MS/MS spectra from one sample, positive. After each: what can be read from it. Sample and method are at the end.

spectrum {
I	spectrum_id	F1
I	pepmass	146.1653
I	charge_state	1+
72.0810 (100) C4H10N+ (loss of C3H10N2)
112.1122 (16)
84.0810 (14)
73.0850 (6)
75.0917 (4) C3H11N2+ (loss of C4H9N)
}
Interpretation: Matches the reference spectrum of spermidine. Formula C7H19N3, ion [M+H]+, structure NCCCCNCCCN. No standard was run, so an isomer is possible. Class: Organic nitrogen compounds / Organonitrogen compounds. Retention 0.8 min.

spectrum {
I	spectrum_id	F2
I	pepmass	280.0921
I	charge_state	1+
104.1070 (100) C5H14NO+ choline
221.0183 (94) C5H11NaO6P+ (loss of C3H9N)
86.0963 (34) C5H12N+
280.0930 (7) C8H20NNaO6P+ precursor
222.0225 (7)
105.1099 (5)
}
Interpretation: Level 2: Glycero-3-phosphocholine | C8H20NO6P | [M+Na]+ | [N+](C)(C)(C)CCOP(=O)([O-])OCC(O)CO. Class: Lipids and lipid-like molecules / Glycerophospholipids. Retention 1.0 min.

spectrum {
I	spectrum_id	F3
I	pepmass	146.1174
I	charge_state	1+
87.0437 (100) C4H7O2+ (loss of C3H9N)
60.0806 (89) C3H10N+ (loss of C4H6O2)
84.0448 (80) C4H6NO+ (loss of C3H10O)
72.0805 (75) C4H10N+ (loss of C3H6O2)
112.1118 (25)
146.1163 (19) C7H16NO2+ precursor
85.0817 (15)
88.0465 (13)
86.0558 (13)
61.0869 (9)
130.0851 (6)
84.0777 (5)
90.0862 (3)
}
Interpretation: Composition C7H16NO2+; not identified further. Retention 1.3 min.

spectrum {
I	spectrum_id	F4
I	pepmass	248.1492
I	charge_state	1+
85.0286 (100) C4H5O2+
60.0800 (28) C3H10N+
135.0020 (22)
103.0398 (19) C4H7O3+
86.0324 (16)
248.1520 (5) C11H22NO5+ precursor
233.1042 (5)
191.0377 (4)
88.0467 (4)
}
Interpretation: Lipid: CAR 4:0;O (C11H21NO5, [M+H]+). Only the carbons, unsaturation and extra oxygens of the chain are known. Retention 1.6 min.

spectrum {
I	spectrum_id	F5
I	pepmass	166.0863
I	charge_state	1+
120.0809 (100) C8H10N+ phenylalanine immonium
103.0545 (33) C8H7+ (loss of CH5NO2)
84.9594 (15)
121.0838 (10)
77.0388 (9) C6H5+ phenyl
93.0708 (8) C7H9+ (loss of C2H3NO2)
107.0482 (5) C7H7O+ (loss of C2H5NO)
79.0544 (5) C6H7+ (loss of C3H5NO2)
}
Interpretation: Level 2: Phenylalanine | C9H11NO2 | [M+H]+ | NC(Cc1ccccc1)C(=O)O No standard was run, so an isomer is possible. Class: Carboxylic acids and derivatives. Retention 3.5 min.

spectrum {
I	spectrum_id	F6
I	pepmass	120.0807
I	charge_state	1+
103.0547 (100) C8H7+ (loss of NH3)
77.0387 (68) C6H5+ (loss of C2H5N)
120.0814 (41) C8H10N+ precursor
81.9375 (31)
91.0546 (30) C7H7+ (loss of CH3N)
93.0693 (17) C7H9+ (loss of HCN)
104.0584 (10)
60.9858 (8)
93.0437 (7)
78.0403 (4)
102.0463 (4)
105.0582 (4)
94.0652 (4)
65.0381 (3)
79.9415 (3)
90.9869 (3)
}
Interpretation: Composition C8H10N+; not identified further. Possibly formed in the source. Retention 3.5 min.

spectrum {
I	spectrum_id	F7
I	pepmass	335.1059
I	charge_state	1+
335.1057 (100) C16H19N2O4S+ precursor
289.1001 (28) C15H17N2O2S+ (loss of CH2O2)
128.0530 (18) C6H10NS+
160.0423 (17) C6H10NO2S+
176.0706 (13) C10H10NO2+
91.0546 (10)
159.0917 (8) C10H11N2+
290.1037 (7)
100.0392 (6) C4H6NO2+
174.0579 (6) C7H12NO2S+
114.0370 (4)
81.0451 (3)
126.0369 (3)
177.0737 (3)
291.0965 (3)
173.0495 (3)
160.0938 (2)
172.0412 (2)
65.0385 (2)
129.0565 (2)
130.0609 (2)
71.9903 (2)
191.0637 (2)
161.0445 (1)
98.0228 (1)
74.0060 (1)
162.0377 (1)
146.0629 (1) C6H12NOS+
200.0347 (1) C11H6NO3+
190.0585 (1)
83.0489 (1)
95.0734 (1)
154.0320 (1)
92.0572 (1)
102.0416 (1)
243.0932 (1)
}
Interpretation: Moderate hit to Penicillin G, C1(C(=O)O)N2C(=O)C(NC(=O)Cc3ccccc3)C2SC1(C)C; C16H18N2O4S as [M+H]+. The formula is firmer than the structure. (Organic acids and derivatives > Carboxylic acids and derivatives). Retention 10.5 min.

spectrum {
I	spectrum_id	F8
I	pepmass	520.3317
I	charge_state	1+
89.0597 (100) C4H9O2+
133.0855 (72) C6H13O3+
177.1112 (24) C8H17O4+
221.1380 (14) C10H21O5+
503.3044 (13) C22H47O12+ (loss of NH3)
175.0971 (9) C8H15O4+
134.0898 (8)
87.0438 (8) C4H7O2+
178.1133 (5)
504.3012 (5)
520.3323 (4) C22H50NO12+ precursor
131.0693 (4) C6H11O3+
89.0977 (4)
184.1335 (4)
459.2710 (4)
89.1130 (3)
91.0642 (3)
}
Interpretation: Level 2: undecaethylene glycol | C22H46O12 | [M+NH4]+ | OCCOCCOCCOCCOCCOCCOCCOCCOCCOCCOCCO. Class: Organooxygen compounds. Retention 11.4 min.

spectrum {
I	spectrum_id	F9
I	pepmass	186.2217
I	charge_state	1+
186.2214 (100) C12H28N+ precursor
130.1587 (76) C8H20N+ (loss of C4H8)
74.0969 (33) C4H12N+
131.1625 (7)
128.1423 (5)
72.0791 (5)
101.9640 (3)
}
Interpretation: Composition C12H28N+; not identified further. Likely class: Organonitrogen compounds. Retention 12.5 min.

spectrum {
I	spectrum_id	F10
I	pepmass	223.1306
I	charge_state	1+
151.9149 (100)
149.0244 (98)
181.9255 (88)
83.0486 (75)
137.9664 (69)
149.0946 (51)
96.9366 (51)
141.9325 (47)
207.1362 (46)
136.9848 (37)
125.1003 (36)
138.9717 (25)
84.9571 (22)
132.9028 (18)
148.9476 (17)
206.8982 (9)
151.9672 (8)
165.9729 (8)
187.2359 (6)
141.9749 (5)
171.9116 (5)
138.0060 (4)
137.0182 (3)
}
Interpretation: No annotation. Retention 13.0 min.

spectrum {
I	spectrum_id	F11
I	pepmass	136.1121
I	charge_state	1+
121.0883 (100) C8H11N+•
81.9366 (99)
91.0535 (73) C7H7+ (loss of C2H7N)
136.1133 (71) C9H14N+ precursor
103.0054 (61)
94.0530 (39)
93.0700 (29) C7H9+ (loss of C2H5N)
121.1295 (6)
94.0890 (4)
121.1506 (4)
98.9591 (3)
}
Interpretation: Composition C9H14N+; not identified further. Retention 13.4 min.

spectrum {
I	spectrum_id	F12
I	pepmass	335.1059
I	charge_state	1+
160.0424 (100) C6H10NO2S+
176.0708 (51) C10H10NO2+
114.0371 (29) C5H8NS+
98.0241 (20) C4H4NO2+
177.0743 (15)
87.0265 (13) C4H7S+
189.0698 (10)
335.1047 (10) C16H19N2O4S+ precursor
161.0463 (7)
91.0538 (7) C7H7+
92.0566 (6)
70.0283 (5) C3H4NO+
81.0696 (4)
97.0258 (4)
84.0114 (3)
99.0292 (3)
}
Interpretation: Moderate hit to Penicillin G, CC1(C)SC2C(NC(=O)Cc3ccccc3)C(=O)N2C1C(=O)O; C16H18N2O4S as [M+H]+. The formula is firmer than the structure. Belongs to Organic acids and derivatives > Carboxylic acids and derivatives. Retention 14.2 min.

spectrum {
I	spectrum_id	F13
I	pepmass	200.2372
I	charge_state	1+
200.2372 (100) C13H30N+ precursor
60.0812 (73) C3H10N+
85.1008 (10) C6H13+
61.0835 (7)
102.0900 (7)
72.0867 (4)
62.0592 (3)
85.0650 (3)
142.1605 (3)
96.9616 (3)
81.0695 (3)
184.2050 (2)
}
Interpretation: Ion C13H30N+, likely [M]+ of C13H30N; structure open. Likely class: Organonitrogen compounds. Retention 15.0 min.
Chance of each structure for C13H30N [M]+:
decyltrimethylammonium ion, CCCCCCCCCC[N+](C)(C)C: 46%
not listed: 54%

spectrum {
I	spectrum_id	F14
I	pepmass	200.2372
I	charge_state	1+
200.2372 (100) C13H30N+ precursor
60.0809 (72) C3H10N+
61.0847 (11)
96.9660 (8)
71.0857 (6) C5H11+
85.1018 (5) C6H13+
142.1582 (5) C9H20N+ (loss of C4H10)
102.0921 (5)
97.9654 (3)
125.0144 (2)
}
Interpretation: Ion C13H30N+, likely [M]+ of C13H30N; structure open. Likely class: Organonitrogen compounds. Retention 15.5 min.
Chance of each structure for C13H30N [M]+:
decyltrimethylammonium ion, CCCCCCCCCC[N+](C)(C)C: 46%
not listed: 54%

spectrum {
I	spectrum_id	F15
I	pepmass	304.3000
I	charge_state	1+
91.0539 (100) C7H7+
304.2995 (45) C21H38N+ precursor
212.2365 (34) C14H30N+ (loss of C7H8)
213.2399 (6)
80.9473 (4)
92.0590 (4)
}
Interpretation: [M]+ of C21H38N: Benzododecinium, CCCCCCCCCCCC[N+](C)(C)Cc1ccccc1, or an isomer much like it. Likely class: Benzene and substituted derivatives. Retention 17.8 min.
Chance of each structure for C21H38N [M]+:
Benzododecinium, CCCCCCCCCCCC[N+](C)(C)Cc1ccccc1: 96%
not listed: 4%

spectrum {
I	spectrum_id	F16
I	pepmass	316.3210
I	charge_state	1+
316.3212 (100) C19H42NO2+ precursor
106.0865 (33) C4H12NO2+
88.0759 (25) C4H10NO+
70.0656 (11) C4H8N+
71.0857 (9) C5H11+
298.3114 (4) C19H40NO+ (loss of H2O)
85.1012 (3) C6H13+
102.0921 (2) C5H12NO+
107.0903 (1)
106.1283 (1)
272.2940 (1) C17H38NO+ (loss of C2H4O)
}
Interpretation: Level 3: related to the [M+H]+ ion of 2,2'-(Tetradecylimino)diethanol, CCCCCCCCCCCCCCN(CCO)CCO, with +CH2 (+14.0157 Da). (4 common, 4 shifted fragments) Likely C19H41NO2, observed as [M+H]+. Reads as one more CH2 (methylated form or homolog). The formula is firmer than the structure. Retention 18.2 min.

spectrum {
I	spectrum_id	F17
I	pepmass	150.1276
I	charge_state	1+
135.1039 (100) C9H13N+•
150.1276 (87) C10H16N+ precursor
96.9892 (17)
121.0892 (16) C8H11N+•
94.0439 (9)
67.0246 (7)
}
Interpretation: Composition C10H16N+; not identified further. Retention 18.2 min.

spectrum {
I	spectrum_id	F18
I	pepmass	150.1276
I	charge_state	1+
150.1279 (100) C10H16N+ precursor
135.1036 (50) C9H13N+•
66.0190 (26)
77.0395 (22) C6H5+ (loss of C4H11N)
96.0793 (21)
69.0823 (2)
}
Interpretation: Composition C10H16N+; not identified further. Retention 19.2 min.

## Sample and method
Organism or sample type: Homo sapiens
Acquired on: 6540 Q-TOF LC/MS
Preparation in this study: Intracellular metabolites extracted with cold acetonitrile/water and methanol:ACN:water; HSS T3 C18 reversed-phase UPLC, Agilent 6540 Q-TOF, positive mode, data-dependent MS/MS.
Time: 16 h
Treatment: IL-12/IL-18 plus anti-CD3/CD28
Material: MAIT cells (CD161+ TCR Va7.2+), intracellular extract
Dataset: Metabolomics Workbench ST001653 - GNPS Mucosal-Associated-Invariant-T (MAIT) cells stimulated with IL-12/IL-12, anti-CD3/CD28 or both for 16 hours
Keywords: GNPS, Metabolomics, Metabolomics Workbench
